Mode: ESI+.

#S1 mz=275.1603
strong (>30%): 146.1176 [C7H16NO2+] 86.0969 [C5H12N+] 215.1390 [C10H19N2O3+] 102.0554 [C4H8NO2+] 175.0868 [C10H11N2O+]
medium (5-30%): 166.0865 [C9H12NO2+] 141.1022 [C7H13N2O+] 257.1276 226.1072 [C11H16NO4+] 170.1178 [C9H16NO2+] 201.1237 [C9H17N2O3+] 243.1343 [C11H19N2O4+] 60.0451 [C2H6NO+] 84.0450 [C4H6NO+] 183.1134 [C9H15N2O2+] 69.0705 [C5H9+] 215.1057 198.1128 [C10H16NO3+]
weak (<5%): 72.0814 [C4H10N+] 187.1113 159.0805 [C11H11O+] 201.0922
-> Ion C12H23N2O5+, likely [M+H]+ of C12H22N2O5; structure open. Observed at 4.0 min.

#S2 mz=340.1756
strong (>30%): 340.1761 [C17H26NO6+ (precursor)] 88.0398 [C3H6NO2+]
medium (5-30%): 322.2489 322.1302 203.1068 [C13H15O2+] 308.1092 262.1080 [C14H16NO4+] 175.1118 [C12H15O+] 209.1650 280.1191 [C14H18NO5+] 294.1337 [C15H20NO5+] 290.1027 322.1658 [C17H24NO5+] 234.1118 220.0968 [C12H14NO3+] 70.0660 [C4H8N+] 280.1544 [C15H22NO4+] 290.1390 [C16H20NO4+] 266.1403 [C14H20NO4+] 96.0812 [C6H10N+] 124.0761 [C7H10NO+] 202.1230 [C13H16NO+]
-> Composition C17H26NO6+; not identified further. Observed at 4.0 min.

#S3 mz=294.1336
strong (>30%): 262.1074 [C14H16NO4+] 294.1338 [C15H20NO5+ (precursor)]
medium (5-30%): 234.1125 [C13H16NO3+] 202.0863 [C12H12NO2+] 276.1234 [C15H18NO4+] 230.0811 [C13H12NO3+]
weak (<5%): 174.0912 [C11H12NO+] 188.0703 [C11H10NO2+] 160.0754 248.1281 189.0781 216.1018 244.0964 276.1598 220.0964 262.0771 86.0971 276.1952 188.1061 234.0760 120.0812 276.0884
-> Ion C15H20NO5+, likely [M+H]+ of C15H19NO5; structure open. Observed at 4.0 min.

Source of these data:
Source given for the study: environmental samples
Method: laboratory 7
Material: algae extract 45% in marine DOM
Extract: PPL solid-phase extraction
Project: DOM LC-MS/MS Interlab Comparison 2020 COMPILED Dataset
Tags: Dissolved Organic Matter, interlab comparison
